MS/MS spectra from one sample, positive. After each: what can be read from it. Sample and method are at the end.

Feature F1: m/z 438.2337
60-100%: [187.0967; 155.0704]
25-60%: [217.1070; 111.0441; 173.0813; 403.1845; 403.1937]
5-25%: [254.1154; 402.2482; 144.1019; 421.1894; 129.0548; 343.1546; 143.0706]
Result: C19H36NO10+; most likely C19H32O10 as [M+NH4]+. No structure assigned. Likely class: Carboxylic acids and derivatives. (p = 0.93). Retention 7.0 min.
Fragment ions: 217.1070: C10H17O5+; 187.0967: C9H15O4+; 173.0813: C8H13O4+; 155.0704: C8H11O3+; 143.0706: C7H11O3+; 129.0548: C6H9O3+; 111.0441: C6H7O2+

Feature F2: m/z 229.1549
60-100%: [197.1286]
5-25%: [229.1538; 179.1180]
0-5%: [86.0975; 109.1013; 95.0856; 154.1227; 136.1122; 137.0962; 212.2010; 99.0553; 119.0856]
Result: C11H21N2O3+; most likely C11H20N2O3 as [M+H]+. No structure assigned. Likely class: Fatty Acyls. (p = 0.99). Retention 5.7 min.
Fragment ions: 229.1538: C11H21N2O3+ precursor; 197.1286: C10H17N2O2+ (loss of CH4O); 179.1180: C10H15N2O+ (loss of CH6O2)
Chance of each structure for C11H20N2O3 [M+H]+: Desthiobiotin methyl ester, COC(=O)CCCCCC1NC(=O)NC1C: 46%; none of these: 54%

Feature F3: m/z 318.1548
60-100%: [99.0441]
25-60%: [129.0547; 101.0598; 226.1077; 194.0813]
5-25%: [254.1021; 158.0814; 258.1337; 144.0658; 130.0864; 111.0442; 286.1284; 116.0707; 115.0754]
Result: Composition C14H24NO7+; not identified further. Likely class: Carboxylic acids and derivatives. (p = 1.00). Retention 5.4 min.
Fragment ions: 286.1284: C13H20NO6+ (loss of CH4O); 258.1337: C12H20NO5+ (loss of C2H4O2); 254.1021: C12H16NO5+ (loss of C2H8O2); 226.1077: C11H16NO4+ (loss of C3H8O3); 158.0814: C7H12NO3+ (loss of C7H12O4); 144.0658: C6H10NO3+ (loss of C8H14O4); 130.0864: C6H12NO2+ (loss of C8H12O5); 129.0547: C6H9O3+ (loss of C8H15NO4); 116.0707: C5H10NO2+; 115.0754: C6H11O2+; 111.0442: C6H7O2+; 101.0598: C5H9O2+; 99.0441: C5H7O2+

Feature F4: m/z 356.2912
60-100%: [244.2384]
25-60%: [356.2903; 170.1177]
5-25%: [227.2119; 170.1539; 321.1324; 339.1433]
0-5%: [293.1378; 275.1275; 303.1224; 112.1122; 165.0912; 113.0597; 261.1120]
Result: C19H38N3O3+; most likely C19H37N3O3 as [M+H]+. No structure assigned. (p = 0.95). Retention 5.2 min.
Fragment ions: 356.2903: C19H38N3O3+ precursor; 244.2384: C13H30N3O+ (loss of C6H8O2); 227.2119: C13H27N2O+ (loss of C6H11NO2); 170.1539: C10H20NO+ (loss of C9H18N2O2); 170.1177: C9H16NO2+ (loss of C10H22N2O)

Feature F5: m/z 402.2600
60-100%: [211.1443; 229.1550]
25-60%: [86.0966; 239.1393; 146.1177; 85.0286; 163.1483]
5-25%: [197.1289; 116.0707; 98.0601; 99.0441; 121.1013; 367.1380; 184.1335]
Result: C19H36N3O6+; most likely C19H35N3O6 as [M+H]+. No structure assigned. Likely class: Polypeptides. (p = 0.99). Retention 5.9 min.
Fragment ions: 239.1393: C12H19N2O3+ (loss of C7H17NO3); 229.1550: C11H21N2O3+ (loss of C8H15NO3); 211.1443: C11H19N2O2+ (loss of C8H17NO4); 197.1289: C10H17N2O2+; 184.1335: C10H18NO2+; 163.1483: C12H19+; 146.1177: C7H16NO2+; 121.1013: C9H13+; 116.0707: C5H10NO2+; 99.0441: C5H7O2+; 98.0601: C5H8NO+; 86.0966: C5H12N+; 85.0286: C4H5O2+

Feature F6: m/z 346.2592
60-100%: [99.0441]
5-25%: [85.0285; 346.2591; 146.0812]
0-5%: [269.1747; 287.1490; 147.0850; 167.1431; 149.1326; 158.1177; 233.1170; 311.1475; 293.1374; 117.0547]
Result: Composition C18H36NO5+; not identified further. (p = 0.98). Retention 5.5 min.
Fragment ions: 346.2591: C18H36NO5+ precursor; 269.1747: C15H25O4+ (loss of C3H11NO); 146.0812: C6H12NO3+; 99.0441: C5H7O2+; 85.0285: C4H5O2+

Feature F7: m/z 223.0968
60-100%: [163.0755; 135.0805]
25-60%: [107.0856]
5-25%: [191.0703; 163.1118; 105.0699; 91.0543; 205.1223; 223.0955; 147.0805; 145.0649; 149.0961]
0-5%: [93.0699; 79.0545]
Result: Composition C12H15O4+; not identified further. (p = 1.00). Retention 6.2 min.
Fragment ions: 223.0955: C12H15O4+ precursor; 191.0703: C11H11O3+ (loss of CH4O); 163.0755: C10H11O2+ (loss of C2H4O2); 149.0961: C10H13O+ (loss of C2H2O3); 147.0805: C10H11O+ (loss of C2H4O3); 145.0649: C10H9O+ (loss of C2H6O3); 135.0805: C9H11O+ (loss of C3H4O3); 107.0856: C8H11+ (loss of C4H4O4); 105.0699: C8H9+ (loss of C4H6O4); 93.0699: C7H9+ (loss of C5H6O4); 91.0543: C7H7+ (loss of C5H8O4); 79.0545: C6H7+ (loss of C6H8O4)

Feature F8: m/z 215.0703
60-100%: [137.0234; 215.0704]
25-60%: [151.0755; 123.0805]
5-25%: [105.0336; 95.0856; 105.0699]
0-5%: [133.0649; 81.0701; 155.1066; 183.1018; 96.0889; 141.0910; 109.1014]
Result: Composition C13H11O3+; not identified further. (p = 0.99). Retention 8.5 min.
Fragment ions: 215.0704: C13H11O3+ precursor; 137.0234: C7H5O3+ (loss of C6H6); 133.0649: C9H9O+ (loss of C4H2O2); 105.0336: C7H5O+ (loss of C6H6O2)

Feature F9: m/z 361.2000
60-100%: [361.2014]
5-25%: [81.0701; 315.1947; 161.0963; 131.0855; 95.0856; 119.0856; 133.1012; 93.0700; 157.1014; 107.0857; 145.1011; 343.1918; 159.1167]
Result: Level 3: related to the [M+H-H2O]+ ion of 7-hydroxy-1,4a-dimethyl-9-oxo-7-propan-2-yl-2,3,4,4b,5,6,10,10a-octahydrophenanthrene-1-carboxylic acid, CC(C)C1(O)C=C2C(=O)CC3C(C)(C(=O)O)CCCC3(C)C2CC1, with +CO2 (+43.9898 Da). Ion formula C21H29O5+. The scaffold is a hypothesis. Retention 8.3 min.
Fragment ions: 361.2014: C21H29O5+ precursor; 343.1918: C21H27O4+ (loss of H2O); 315.1947: C20H27O3+ (loss of CH2O2); 161.0963: C11H13O+; 159.1167: C12H15+; 157.1014: C12H13+; 145.1011: C11H13+; 133.1012: C10H13+; 131.0855: C10H11+; 119.0856: C9H11+; 107.0857: C8H11+; 95.0856: C7H11+; 93.0700: C7H9+; 81.0701: C6H9+

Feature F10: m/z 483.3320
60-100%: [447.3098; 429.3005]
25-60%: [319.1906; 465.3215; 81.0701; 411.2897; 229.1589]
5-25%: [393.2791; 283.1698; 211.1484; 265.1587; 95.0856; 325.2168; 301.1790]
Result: C27H47O7+; most likely C27H46O7 as [M+H]+. No structure assigned. Likely class: Steroids and steroid derivatives. (p = 0.97). Retention 8.2 min.
Fragment ions: 465.3215: C27H45O6+ (loss of H2O); 447.3098: C27H43O5+ (loss of 2 H2O); 429.3005: C27H41O4+ (loss of 3 H2O); 411.2897: C27H39O3+ (loss of H8O4); 393.2791: C27H37O2+ (loss of H10O5); 265.1587: C19H21O+; 229.1589: C16H21O+; 211.1484: C16H19+; 95.0856: C7H11+; 81.0701: C6H9+

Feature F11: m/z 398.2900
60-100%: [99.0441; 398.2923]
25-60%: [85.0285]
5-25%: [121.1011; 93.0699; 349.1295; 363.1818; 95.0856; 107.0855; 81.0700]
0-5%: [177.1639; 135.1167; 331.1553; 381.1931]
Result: Level 3: CAR 15:2;O | C22H39NO5 | [M+H]+. The places of the oxygens and of any double bond are not determined. Retention 7.3 min.
Fragment ions: 398.2923: C22H40NO5+ precursor; 177.1639: C13H21+; 135.1167: C10H15+; 121.1011: C9H13+; 107.0855: C8H11+; 99.0441: C5H7O2+; 95.0856: C7H11+; 93.0699: C7H9+; 85.0285: C4H5O2+; 81.0700: C6H9+

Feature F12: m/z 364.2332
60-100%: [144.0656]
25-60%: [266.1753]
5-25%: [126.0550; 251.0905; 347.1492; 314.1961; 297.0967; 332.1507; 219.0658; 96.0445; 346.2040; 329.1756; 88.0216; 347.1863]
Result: C17H34NO7+; most likely C17H33NO7 as [M+H]+. No structure assigned. Likely class: Organooxygen compounds. (p = 0.94). Retention 6.5 min.
Fragment ions: 314.1961: C16H28NO5+ (loss of CH6O2); 266.1753: C15H24NO3+ (loss of C2H10O4); 144.0656: C6H10NO3+; 126.0550: C6H8NO2+; 96.0445: C5H6NO+

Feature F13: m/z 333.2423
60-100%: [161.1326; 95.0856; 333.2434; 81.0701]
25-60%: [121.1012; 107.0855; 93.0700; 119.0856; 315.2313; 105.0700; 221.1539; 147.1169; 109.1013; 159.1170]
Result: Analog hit: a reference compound | CC(C=O)=CCCC(C)C1CCC(C)C12CC=C(C)C(O)C2 | [M+H-H2O]+ | delta +46.0055 | +CH2O2. Ion formula C21H33O3+. Treat the relationship as a lead only. Retention 7.1 min.
Fragment ions: 333.2434: C21H33O3+ precursor; 315.2313: C21H31O2+ (loss of H2O); 221.1539: C14H21O2+ (loss of C7H12O); 161.1326: C12H17+ (loss of C9H16O3); 159.1170: C12H15+ (loss of C9H18O3); 147.1169: C11H15+ (loss of C10H18O3); 121.1012: C9H13+; 119.0856: C9H11+; 109.1013: C8H13+; 107.0855: C8H11+; 105.0700: C8H9+; 95.0856: C7H11+; 93.0700: C7H9+; 81.0701: C6H9+

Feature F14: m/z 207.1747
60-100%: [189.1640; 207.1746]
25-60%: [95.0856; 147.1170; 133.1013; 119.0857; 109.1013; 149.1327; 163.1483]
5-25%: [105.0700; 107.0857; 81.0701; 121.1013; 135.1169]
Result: Composition C14H23O+; not identified further. (p = 1.00). Retention 8.3 min.
Fragment ions: 207.1746: C14H23O+ precursor; 189.1640: C14H21+ (loss of H2O); 163.1483: C12H19+ (loss of C2H4O); 149.1327: C11H17+ (loss of C3H6O); 147.1170: C11H15+ (loss of C3H8O); 135.1169: C10H15+ (loss of C4H8O); 133.1013: C10H13+ (loss of C4H10O); 121.1013: C9H13+ (loss of C5H10O); 119.0857: C9H11+ (loss of C5H12O); 109.1013: C8H13+ (loss of C6H10O); 107.0857: C8H11+ (loss of C6H12O); 105.0700: C8H9+ (loss of C6H14O); 95.0856: C7H11+ (loss of C7H12O); 81.0701: C6H9+ (loss of C8H14O)

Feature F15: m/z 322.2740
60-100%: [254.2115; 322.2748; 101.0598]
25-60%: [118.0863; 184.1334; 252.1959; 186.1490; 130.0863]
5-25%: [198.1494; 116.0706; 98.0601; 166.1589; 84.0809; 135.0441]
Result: Composition C20H36NO2+; not identified further. (p = 0.95). Retention 8.0 min.
Fragment ions: 322.2748: C20H36NO2+ precursor; 254.2115: C15H28NO2+ (loss of C5H8); 252.1959: C15H26NO2+ (loss of C5H10); 198.1494: C11H20NO2+ (loss of C9H16); 186.1490: C10H20NO2+ (loss of C10H16); 184.1334: C10H18NO2+ (loss of C10H18); 166.1589: C11H20N+ (loss of C9H16O2); 135.0441: C8H7O2+ (loss of C12H29N); 130.0863: C6H12NO2+ (loss of C14H24); 118.0863: C5H12NO2+; 116.0706: C5H10NO2+; 101.0598: C5H9O2+; 98.0601: C5H8NO+; 84.0809: C5H10N+

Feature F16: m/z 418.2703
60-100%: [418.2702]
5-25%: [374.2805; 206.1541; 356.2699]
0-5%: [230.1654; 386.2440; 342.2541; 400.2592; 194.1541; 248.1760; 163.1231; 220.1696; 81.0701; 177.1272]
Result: C23H36N3O4+; most likely C23H35N3O4 as [M+H]+. No structure assigned. (p = 0.83). Retention 8.1 min.
Fragment ions: 418.2702: C23H36N3O4+ precursor; 400.2592: C23H34N3O3+ (loss of H2O); 386.2440: C22H32N3O3+ (loss of CH4O); 374.2805: C22H36N3O2+ (loss of CO2); 356.2699: C22H34N3O+ (loss of CH2O3); 342.2541: C21H32N3O+ (loss of C2H4O3); 248.1760: C14H22N3O+ (loss of C9H14O3); 230.1654: C14H20N3+ (loss of C9H16O4); 220.1696: C14H22NO+ (loss of C9H14N2O3); 206.1541: C13H20NO+; 194.1541: C12H20NO+; 177.1272: C12H17O+; 163.1231: C10H15N2+; 81.0701: C6H9+
Chance of each structure for C23H35N3O4 [M+H]+: CN=C(N)N1CCCC2(C1)C1CCC3CCCC4C(O)(COC)C(C(=O)O)=C(C1)C342: 8%; CN=C(N)N1CCC2CCC3C(O)(COC)C(C(=O)O)=C4CC5CCC(C)C43C25C1: 7%; CCC1C=CCCC2(CC3CCC4C(C(=O)OC)C5(CCCC(C)O5)N=C(N2)N34)O1 (in silico): 7%; CCC1C=CCCC2(CC3CCC4C(C(=O)O)C5(CCCC(CC)O5)NC(=N2)N34)O1 (in silico): 3%; none of these: 75%

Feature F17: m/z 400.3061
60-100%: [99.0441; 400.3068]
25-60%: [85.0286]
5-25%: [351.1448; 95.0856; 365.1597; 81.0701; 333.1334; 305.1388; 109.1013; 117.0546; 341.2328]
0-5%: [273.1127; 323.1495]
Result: Composition C22H42NO5+; not identified further. (p = 0.96). Retention 7.7 min.
Fragment ions: 400.3068: C22H42NO5+ precursor; 341.2328: C19H33O5+ (loss of C3H9N); 117.0546: C5H9O3+; 109.1013: C8H13+; 99.0441: C5H7O2+; 95.0856: C7H11+; 85.0286: C4H5O2+; 81.0701: C6H9+

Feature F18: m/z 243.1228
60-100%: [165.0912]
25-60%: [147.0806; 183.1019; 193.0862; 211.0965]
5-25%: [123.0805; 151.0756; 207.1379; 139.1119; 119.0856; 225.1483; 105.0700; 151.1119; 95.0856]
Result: C12H19O5+; most likely C12H18O5 as [M+H]+. No structure assigned. (p = 0.92). Retention 5.8 min.
Fragment ions: 211.0965: C11H15O4+ (loss of CH4O); 193.0862: C11H13O3+ (loss of CH6O2); 183.1019: C10H15O3+ (loss of C2H4O2); 165.0912: C10H13O2+ (loss of C2H6O3); 151.1119: C10H15O+ (loss of C2H4O4); 151.0756: C9H11O2+ (loss of C3H8O3); 147.0806: C10H11O+ (loss of C2H8O4); 139.1119: C9H15O+ (loss of C3H4O4); 123.0805: C8H11O+ (loss of C4H8O4); 119.0856: C9H11+ (loss of C3H8O5); 105.0700: C8H9+ (loss of C4H10O5); 95.0856: C7H11+ (loss of C5H8O5)

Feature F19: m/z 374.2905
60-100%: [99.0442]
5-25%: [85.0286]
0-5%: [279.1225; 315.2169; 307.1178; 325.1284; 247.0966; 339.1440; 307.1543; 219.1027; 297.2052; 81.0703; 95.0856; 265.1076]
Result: Composition C20H40NO5+; not identified further. (p = 0.97). Retention 6.9 min.
Fragment ions: 99.0442: C5H7O2+; 85.0286: C4H5O2+

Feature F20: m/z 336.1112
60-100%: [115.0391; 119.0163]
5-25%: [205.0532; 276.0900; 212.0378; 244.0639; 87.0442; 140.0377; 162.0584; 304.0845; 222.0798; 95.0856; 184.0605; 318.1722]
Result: C13H22NO7S+; most likely C13H21NO7S as [M+H]+. No structure assigned. Likely class: Carboxylic acids and derivatives. (p = 0.98). Retention 5.4 min.
Fragment ions: 304.0845: C12H18NO6S+ (loss of CH4O); 276.0900: C11H18NO5S+ (loss of C2H4O2); 244.0639: C10H14NO4S+ (loss of C3H8O3); 222.0798: C8H16NO4S+ (loss of C5H6O3); 205.0532: C8H13O4S+ (loss of C5H9NO3); 184.0605: C8H10NO4+ (loss of C5H12O3S); 162.0584: C6H12NO2S+ (loss of C7H10O5); 140.0377: C3H10NO3S+ (loss of C10H12O4); 119.0163: C4H7O2S+; 115.0391: C5H7O3+; 95.0856: C7H11+; 87.0442: C4H7O2+
Chance of each structure for C13H21NO7S [M+H]+: COC(=O)CCSCC(NC(=O)CCC(=O)OC)C(=O)OC (in silico): 17%; none of these: 83%

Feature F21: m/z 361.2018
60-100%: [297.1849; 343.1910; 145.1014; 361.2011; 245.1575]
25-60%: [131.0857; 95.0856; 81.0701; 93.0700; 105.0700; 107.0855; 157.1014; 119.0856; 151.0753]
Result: Composition C21H29O5+; not identified further. (p = 1.00). Retention 7.7 min.
Fragment ions: 361.2011: C21H29O5+ precursor; 343.1910: C21H27O4+ (loss of H2O); 297.1849: C20H25O2+ (loss of CH2O2 + H2O); 157.1014: C12H13+; 151.0753: C9H11O2+; 145.1014: C11H13+; 131.0857: C10H11+; 119.0856: C9H11+; 107.0855: C8H11+; 105.0700: C8H9+; 95.0856: C7H11+; 93.0700: C7H9+; 81.0701: C6H9+

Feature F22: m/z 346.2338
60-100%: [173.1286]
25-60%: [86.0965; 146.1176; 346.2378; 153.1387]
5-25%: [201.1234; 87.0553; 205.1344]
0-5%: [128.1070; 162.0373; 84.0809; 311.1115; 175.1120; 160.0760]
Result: C16H32N3O5+; most likely C16H31N3O5 as [M+H]+. No structure assigned. (p = 0.95). Retention 5.2 min.
Fragment ions: 346.2378: C16H32N3O5+ precursor; 201.1234: C9H17N2O3+ (loss of C7H15NO2); 173.1286: C8H17N2O2+ (loss of C8H15NO3); 153.1387: C9H17N2+ (loss of C7H15NO5); 146.1176: C7H16NO2+; 128.1070: C7H14NO+; 87.0553: C3H7N2O+; 86.0965: C5H12N+

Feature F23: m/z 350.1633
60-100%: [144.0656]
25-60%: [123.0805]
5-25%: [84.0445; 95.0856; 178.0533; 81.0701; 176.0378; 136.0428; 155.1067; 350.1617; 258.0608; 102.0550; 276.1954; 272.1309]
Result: C15H28NO6S+; most likely C15H27NO6S as [M+H]+. No structure assigned. Likely class: Carboxylic acids and derivatives. (p = 0.97). Retention 5.8 min.
Fragment ions: 350.1617: C15H28NO6S+ precursor; 272.1309: C13H22NO3S+ (loss of C2H6O3); 178.0533: C6H12NO3S+ (loss of C9H16O3); 176.0378: C6H10NO3S+ (loss of C9H18O3); 155.1067: C9H15O2+ (loss of C6H13NO4S); 144.0656: C6H10NO3+; 136.0428: C4H10NO2S+; 123.0805: C8H11O+; 102.0550: C4H8NO2+; 95.0856: C7H11+; 84.0445: C4H6NO+; 81.0701: C6H9+

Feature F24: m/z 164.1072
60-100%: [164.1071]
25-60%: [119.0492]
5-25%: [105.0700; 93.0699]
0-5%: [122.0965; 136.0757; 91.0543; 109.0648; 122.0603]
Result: Composition C10H14NO+; not identified further. Likely class: Benzene and substituted derivatives. (p = 1.00). Retention 5.9 min.
Fragment ions: 164.1071: C10H14NO+ precursor; 136.0757: C8H10NO+ (loss of C2H4); 122.0965: C8H12N+ (loss of C2H2O); 119.0492: C8H7O+ (loss of C2H7N); 105.0700: C8H9+ (loss of C2H5NO); 93.0699: C7H9+ (loss of C3H5NO)

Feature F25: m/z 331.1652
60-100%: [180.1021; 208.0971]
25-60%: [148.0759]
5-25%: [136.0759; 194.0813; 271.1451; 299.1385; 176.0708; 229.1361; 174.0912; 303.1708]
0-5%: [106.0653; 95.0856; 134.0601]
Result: Composition C18H23N2O4+; not identified further. (p = 1.00). Retention 6.9 min.
Fragment ions: 303.1708: C17H23N2O3+ (loss of CO); 299.1385: C17H19N2O3+ (loss of CH4O); 271.1451: C16H19N2O2+ (loss of C2H4O2); 208.0971: C11H14NO3+ (loss of C7H9NO); 194.0813: C10H12NO3+ (loss of C8H11NO); 180.1021: C10H14NO2+ (loss of C8H9NO2); 176.0708: C10H10NO2+ (loss of C8H13NO2); 174.0912: C11H12NO+ (loss of C7H11NO3); 148.0759: C9H10NO+ (loss of C9H13NO3); 136.0759: C8H10NO+ (loss of C10H13NO3); 134.0601: C8H8NO+ (loss of C10H15NO3); 106.0653: C7H8N+; 95.0856: C7H11+

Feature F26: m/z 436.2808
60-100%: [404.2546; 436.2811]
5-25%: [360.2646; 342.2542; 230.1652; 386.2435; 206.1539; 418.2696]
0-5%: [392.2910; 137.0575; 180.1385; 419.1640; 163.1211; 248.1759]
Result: C23H38N3O5+; most likely C23H37N3O5 as [M+H]+. No structure assigned. (p = 0.77). Retention 6.6 min.
Fragment ions: 436.2811: C23H38N3O5+ precursor; 418.2696: C23H36N3O4+ (loss of H2O); 404.2546: C22H34N3O4+ (loss of CH4O); 386.2435: C22H32N3O3+ (loss of CH6O2); 360.2646: C21H34N3O2+ (loss of C2H4O3); 342.2542: C21H32N3O+ (loss of C2H6O4); 230.1652: C14H20N3+; 206.1539: C13H20NO+

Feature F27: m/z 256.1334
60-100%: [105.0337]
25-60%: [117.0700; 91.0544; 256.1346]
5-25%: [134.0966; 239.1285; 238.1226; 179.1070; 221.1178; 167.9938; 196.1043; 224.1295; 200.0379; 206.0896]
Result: C16H18NO2+; most likely C16H17NO2 as [M+H]+. No structure assigned. Likely class: Benzene and substituted derivatives. (p = 0.97). Retention 6.8 min.
Fragment ions: 256.1346: C16H18NO2+ precursor; 238.1226: C16H16NO+ (loss of H2O); 179.1070: C11H15O2+ (loss of C5H3N); 134.0966: C9H12N+ (loss of C7H6O2); 117.0700: C9H9+ (loss of C7H9NO2); 105.0337: C7H5O+ (loss of C9H13NO); 91.0544: C7H7+ (loss of C9H11NO2)
Chance of each structure for C16H17NO2 [M+H]+: N-Benzoyl-L-phenylalaninol, O=C(NC(CO)Cc1ccccc1)c1ccccc1: 11%; none of these: 89%

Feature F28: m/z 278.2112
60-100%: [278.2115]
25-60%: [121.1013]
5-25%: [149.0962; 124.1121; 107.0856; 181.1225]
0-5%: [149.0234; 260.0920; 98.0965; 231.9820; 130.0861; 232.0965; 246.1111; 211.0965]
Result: Composition C17H28NO2+; not identified further. (p = 0.99). Retention 5.2 min.
Fragment ions: 278.2115: C17H28NO2+ precursor; 181.1225: C11H17O2+ (loss of C6H11N); 149.0962: C10H13O+ (loss of C7H15NO); 130.0861: C6H12NO2+ (loss of C11H16); 124.1121: C8H14N+ (loss of C9H14O2); 121.1013: C9H13+ (loss of C8H15NO2); 107.0856: C8H11+ (loss of C9H17NO2); 98.0965: C6H12N+ (loss of C11H16O2)

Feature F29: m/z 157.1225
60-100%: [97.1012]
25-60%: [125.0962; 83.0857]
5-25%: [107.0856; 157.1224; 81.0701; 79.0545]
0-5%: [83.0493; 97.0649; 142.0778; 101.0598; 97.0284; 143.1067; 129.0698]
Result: Composition C9H17O2+; not identified further. (p = 1.00). Retention 6.2 min.
Fragment ions: 157.1224: C9H17O2+ precursor; 125.0962: C8H13O+ (loss of CH4O); 107.0856: C8H11+ (loss of CH6O2); 97.1012: C7H13+ (loss of C2H4O2); 83.0857: C6H11+ (loss of C3H6O2); 83.0493: C5H7O+ (loss of C4H10O); 81.0701: C6H9+ (loss of C3H8O2); 79.0545: C6H7+ (loss of C3H10O2)

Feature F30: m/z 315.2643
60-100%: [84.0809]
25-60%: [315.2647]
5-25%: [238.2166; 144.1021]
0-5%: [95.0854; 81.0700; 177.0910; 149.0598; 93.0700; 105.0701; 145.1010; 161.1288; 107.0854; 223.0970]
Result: C17H35N2O3+; most likely C17H34N2O3 as [M+H]+. No structure assigned. (p = 0.92). Retention 7.6 min.
Fragment ions: 315.2647: C17H35N2O3+ precursor; 238.2166: C15H28NO+ (loss of C2H7NO2); 144.1021: C7H14NO2+ (loss of C10H21NO); 95.0854: C7H11+; 84.0809: C5H10N+; 81.0700: C6H9+

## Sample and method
Source given for the study: environmental samples
Mass spectrometer: Q Exactive
Setting: coral reef, Moorea
Extract: solid-phase extraction (PPL)
Material: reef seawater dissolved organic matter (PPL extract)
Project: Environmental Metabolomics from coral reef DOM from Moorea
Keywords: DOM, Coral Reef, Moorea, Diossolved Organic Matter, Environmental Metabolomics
